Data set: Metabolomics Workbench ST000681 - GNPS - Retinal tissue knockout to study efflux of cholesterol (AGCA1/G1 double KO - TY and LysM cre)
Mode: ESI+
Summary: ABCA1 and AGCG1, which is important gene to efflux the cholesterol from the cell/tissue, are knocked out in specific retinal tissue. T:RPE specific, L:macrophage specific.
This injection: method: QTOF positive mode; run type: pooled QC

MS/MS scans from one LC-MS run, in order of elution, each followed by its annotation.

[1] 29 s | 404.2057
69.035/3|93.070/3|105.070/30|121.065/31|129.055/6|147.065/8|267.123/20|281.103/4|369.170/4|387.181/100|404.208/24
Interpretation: C22H30NO6+; most likely C22H26O6 as [M+NH4]+. No structure assigned. Estimated probability 0.99.
Possible structures for C22H26O6 [M+NH4]+ (probability): Cc1ccc(C2OC3COC(c4ccc(C)cc4)OC3C(C(O)CO)O2)cc1 0.47; Cc1cccc(C2OC3COC(c4cccc(C)c4)OC3C(C(O)CO)O2)c1 0.06; Cc1ccccc1C1OC2COC(c3ccccc3C)OC2C(C(O)CO)O1 0.05; Cc1ccc(C2OCC(C3OC(c4ccc(C)cc4)OC3C(O)CO)O2)cc1 0.04; not listed 0.38
Assigned peaks: 404.208 C22H30NO6+ precursor; 387.181 C22H27O6+; 281.103 C14H17O6+; 267.123 C14H19O5+; 147.065 C6H11O4+; 129.055 C6H9O3+; 121.065 C8H9O+; 105.070 C8H9+

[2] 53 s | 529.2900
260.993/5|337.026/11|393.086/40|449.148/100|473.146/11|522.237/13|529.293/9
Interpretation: Unknown.

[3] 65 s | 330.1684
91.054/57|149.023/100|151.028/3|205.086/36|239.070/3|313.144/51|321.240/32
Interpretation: [M+NH4]+ of C19H20O4: Benzyl butyl phthalate, CCCCOC(=O)c1ccccc1C(=O)OCc1ccccc1, or an isomer much like it. Estimated probability 0.98.
Possible structures for C19H20O4 [M+NH4]+ (probability): Benzyl butyl phthalate, CCCCOC(=O)c1ccccc1C(=O)OCc1ccccc1 0.98; not listed 0.02
Assigned peaks: 313.144 C19H21O4+; 205.086 C12H13O3+; 149.023 C8H5O3+; 91.054 C7H7+

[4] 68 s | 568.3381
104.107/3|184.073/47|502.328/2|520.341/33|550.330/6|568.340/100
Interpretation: lysophosphatidylcholine; LPC 22:6; C30H50NO7P; [M+H]+. Double-bond position and branching are not determined.
Assigned peaks: 568.340 C30H51NO7P+ precursor; 550.330 C30H49NO6P+; 502.328 C26H49NO6P+; 184.073 C5H15NO4P+; 104.107 C5H14NO+

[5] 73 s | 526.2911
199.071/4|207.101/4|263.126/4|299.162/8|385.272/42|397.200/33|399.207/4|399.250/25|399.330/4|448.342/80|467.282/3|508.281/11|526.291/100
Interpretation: LPE 22:6, C27H44NO7P, [M+H]+; lysophosphatidylethanolamine by its class-specific fragments. The chain is known only by its carbons and double bonds.
Assigned peaks: 526.291 C27H45NO7P+ precursor; 508.281 C27H43NO6P+; 263.126 C15H19O4+; 207.101 C12H15O3+

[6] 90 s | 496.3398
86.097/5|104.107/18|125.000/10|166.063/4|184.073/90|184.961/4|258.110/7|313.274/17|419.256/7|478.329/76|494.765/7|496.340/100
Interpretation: LPC 16:0, C24H50NO7P, [M+H]+; lysophosphatidylcholine by its class-specific fragments. Branching and the place of the chain on the backbone are not determined.
Assigned peaks: 496.340 C24H51NO7P+ precursor; 478.329 C24H49NO6P+; 419.256 C21H40O6P+; 313.274 C19H37O3+; 258.110 C8H21NO6P+; 184.073 C5H15NO4P+; 166.063 C5H13NO3P+; 125.000 C2H6O4P+; 104.107 C5H14NO+; 86.097 C5H12N+

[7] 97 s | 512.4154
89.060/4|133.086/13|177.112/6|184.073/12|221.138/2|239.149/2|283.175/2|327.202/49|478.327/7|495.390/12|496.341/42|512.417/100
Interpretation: C26H58NO8+; most likely C26H54O8 as [M+NH4]+. No structure assigned. Likely class: Organooxygen compounds. Estimated probability 0.98.
Possible structures for C26H54O8 [M+NH4]+ (probability): Dodecylheptaglycol, CCCCCCCCCCCCOCCOCCOCCOCCOCCOCCOCCO 0.24; CCCCCCCCCCC(C)OCCOCCOCCOCCOCCOCCOCCO (in silico) 0.04; CCCCCCCC(CCCC)OCCOCCOCCOCCOCCOCCOCCO 0.04; not listed 0.68
Assigned peaks: 512.417 C26H58NO8+ precursor; 495.390 C26H55O8+; 327.202 C14H31O8+; 184.073 C9H12O4+•; 177.112 C8H17O4+; 133.086 C6H13O3+; 89.060 C4H9O2+

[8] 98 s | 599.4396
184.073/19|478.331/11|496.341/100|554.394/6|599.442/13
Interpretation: Unassigned.

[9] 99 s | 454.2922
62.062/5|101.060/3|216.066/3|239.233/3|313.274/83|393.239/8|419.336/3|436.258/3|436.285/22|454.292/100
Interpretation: Lipid: LPE 16:0 (C21H44NO7P, [M+H]+). The spectrum gives chain length, not branching or attachment site.
Assigned peaks: 454.292 C21H45NO7P+ precursor; 436.285 C21H43NO6P+; 393.239 C19H38O6P+; 313.274 C19H37O3+; 101.060 C5H9O2+

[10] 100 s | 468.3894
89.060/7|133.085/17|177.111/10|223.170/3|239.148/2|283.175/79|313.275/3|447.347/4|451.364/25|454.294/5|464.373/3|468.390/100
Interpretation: C24H54NO7+; most likely C24H50O7 as [M+NH4]+. No structure assigned. Likely class: Organooxygen compounds. Estimated probability 0.98.
Possible structures for C24H50O7 [M+NH4]+ (probability): Hexaethylene glycol monododecyl ether, CCCCCCCCCCCCOCCOCCOCCOCCOCCOCCO 0.45; CCCCCCCCCCC(C)OCCOCCOCCOCCOCCOCCO (in silico) 0.04; CCCCCCCC(CCCC)OCCOCCOCCOCCOCCOCCO 0.03; not listed 0.48
Assigned peaks: 468.390 C24H54NO7+ precursor; 451.364 C24H51O7+; 283.175 C12H27O7+; 223.170 C14H23O2+

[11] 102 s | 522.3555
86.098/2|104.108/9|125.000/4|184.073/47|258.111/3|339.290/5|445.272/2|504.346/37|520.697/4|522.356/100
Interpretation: lysophosphatidylcholine; LPC 18:1; C26H52NO7P; [M+H]+.
Assigned peaks: 522.356 C26H53NO7P+ precursor; 504.346 C26H51NO6P+; 445.272 C23H42O6P+; 339.290 C21H39O3+; 184.073 C5H15NO4P+; 125.000 C2H6O4P+; 104.108 C5H14NO+

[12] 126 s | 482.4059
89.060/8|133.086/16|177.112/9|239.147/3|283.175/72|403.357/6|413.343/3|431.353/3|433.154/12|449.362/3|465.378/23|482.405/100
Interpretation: C25H56NO7+; most likely C25H52O7 as [M+NH4]+. No structure assigned. Likely class: Organooxygen compounds. Estimated probability 0.93.
Possible structures for C25H52O7 [M+NH4]+ (probability): CCCCCCCCCCCCCOCCOCCOCCOCCOCCOCCO 0.22; CCCCCCCCCCCC(C)OCCOCCOCCOCCOCCOCCO (in silico) 0.10; not listed 0.68
Assigned peaks: 482.405 C25H56NO7+ precursor; 465.378 C25H53O7+; 283.175 C12H27O7+

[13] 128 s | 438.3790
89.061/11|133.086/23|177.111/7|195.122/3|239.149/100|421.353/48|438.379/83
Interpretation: C23H52NO6+; most likely C23H48O6 as [M+NH4]+. No structure assigned. Likely class: Organooxygen compounds. Estimated probability 0.98.
Possible structures for C23H48O6 [M+NH4]+ (probability): 2-[2-[2-[2-(2-tridecoxyethoxy)ethoxy]ethoxy]ethoxy]ethanol, CCCCCCCCCCCCCOCCOCCOCCOCCOCCO 0.20; CCCCCCCCCCCC(C)OCCOCCOCCOCCOCCO (in silico) 0.08; CC(C)CC(C)CCCC(C)CCOCCOCCOCCOCCOCCO 0.03; not listed 0.69
Assigned peaks: 438.379 C23H52NO6+ precursor; 421.353 C23H49O6+; 239.149 C10H23O6+

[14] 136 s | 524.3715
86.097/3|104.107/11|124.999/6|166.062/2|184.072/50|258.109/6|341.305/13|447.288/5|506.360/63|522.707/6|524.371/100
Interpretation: Level 3: LPC 18:0 | C26H54NO7P | [M+H]+. The spectrum gives chain length, not branching or attachment site.
Assigned peaks: 524.371 C26H55NO7P+ precursor; 506.360 C26H53NO6P+; 447.288 C23H44O6P+; 341.305 C21H41O3+; 258.109 C8H21NO6P+; 184.072 C5H15NO4P+; 124.999 C2H6O4P+; 104.107 C5H14NO+; 86.097 C5H12N+

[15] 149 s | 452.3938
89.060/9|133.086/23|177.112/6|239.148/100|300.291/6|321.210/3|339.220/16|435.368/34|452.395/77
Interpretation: C24H54NO6+; most likely C24H50O6 as [M+NH4]+. No structure assigned. Likely class: Organooxygen compounds. Estimated probability 0.97.
Possible structures for C24H50O6 [M+NH4]+ (probability): CCCCCCCCCCCCCCOCCOCCOCCOCCOCCO 0.43; CCCCCCCCCCCCC(C)OCCOCCOCCOCCOCCO (in silico) 0.05; not listed 0.52
Assigned peaks: 452.395 C24H54NO6+ precursor; 435.368 C24H51O6+; 239.148 C10H23O6+

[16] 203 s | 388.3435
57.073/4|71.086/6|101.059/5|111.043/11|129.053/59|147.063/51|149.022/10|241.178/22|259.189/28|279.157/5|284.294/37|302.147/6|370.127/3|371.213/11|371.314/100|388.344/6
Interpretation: The ion is C22H46NO4+. Another ion of the same compound would help confirm this. Estimated probability 0.92.
Assigned peaks: 388.344 C22H46NO4+ precursor; 371.314 C22H43O4+; 284.294 C18H38NO+; 259.189 C14H27O4+; 111.043 C6H7O2+; 101.059 C5H9O2+; 71.086 C5H11+

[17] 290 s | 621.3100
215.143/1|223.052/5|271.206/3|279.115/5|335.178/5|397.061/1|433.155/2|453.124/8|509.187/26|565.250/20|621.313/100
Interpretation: C33H51O7P2+; most likely C33H50O7P2 as [M+H]+. No structure assigned. Estimated probability 0.93.
Possible structures for C33H50O7P2 [M+H]+ (probability): CC(C)(C)c1ccc(OP2OCC3(CO2)COP(=O)(Oc2ccc(C(C)(C)C)cc2C(C)(C)C)OC3)c(C(C)(C)C)c1 0.30; CC(C)(C)c1ccc(OP2(=O)OCC3(CO2)COP(=O)(c2ccc(C(C)(C)C)cc2C(C)(C)C)OC3)c(C(C)(C)C)c1 (in silico) 0.04; not listed 0.66
Assigned peaks: 621.313 C33H51O7P2+ precursor; 565.250 C29H43O7P2+; 509.187 C25H35O7P2+; 453.124 C21H27O7P2+; 433.155 C19H31O7P2+; 397.061 C17H19O7P2+; 271.206 C19H27O+; 223.052 C11H12O3P+; 215.143 C15H19O+

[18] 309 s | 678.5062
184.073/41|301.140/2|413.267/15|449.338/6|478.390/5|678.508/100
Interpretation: Lipid: PC 28:0 (C36H72NO8P, [M+H]+). Only the total of carbons and double bonds is known.
Assigned peaks: 678.508 C36H73NO8P+ precursor; 449.338 C24H50O5P+; 413.267 C19H42O7P+; 301.140 C11H26O7P+; 184.073 C5H15NO4P+

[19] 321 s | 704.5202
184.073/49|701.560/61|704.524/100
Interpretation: [M+H]+ of PC 30:1, C38H74NO8P (rule-based lipid annotation).
Assigned peaks: 704.524 C38H75NO8P+ precursor; 184.073 C5H15NO4P+

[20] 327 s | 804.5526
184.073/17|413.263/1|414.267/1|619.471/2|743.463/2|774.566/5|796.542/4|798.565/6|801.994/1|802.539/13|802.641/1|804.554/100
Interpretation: PC 38:7, C46H78NO8P, [M+H]+; phosphatidylcholine by its class-specific fragments. Only the total of carbons and double bonds is known.
Assigned peaks: 804.554 C46H79NO8P+ precursor; 184.073 C5H15NO4P+

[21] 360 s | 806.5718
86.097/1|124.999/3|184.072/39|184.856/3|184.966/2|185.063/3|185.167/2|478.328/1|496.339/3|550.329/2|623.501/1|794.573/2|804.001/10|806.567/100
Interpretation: PC 38:6, C46H80NO8P, [M+H]+; phosphatidylcholine by its class-specific fragments.
Assigned peaks: 806.567 C46H81NO8P+ precursor; 184.072 C5H15NO4P+; 124.999 C2H6O4P+

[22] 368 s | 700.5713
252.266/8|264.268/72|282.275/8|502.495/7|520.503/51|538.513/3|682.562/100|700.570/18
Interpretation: Fragments are those of a hexosylceramide. Mass fits HexCer 18:1;O2/16:0, C40H77NO8, as [M+H]+.
Assigned peaks: 700.570 C40H78NO8+ precursor; 682.562 C40H76NO7+; 520.503 C38H64+•; 502.495 C34H64NO+; 264.268 C18H34N+
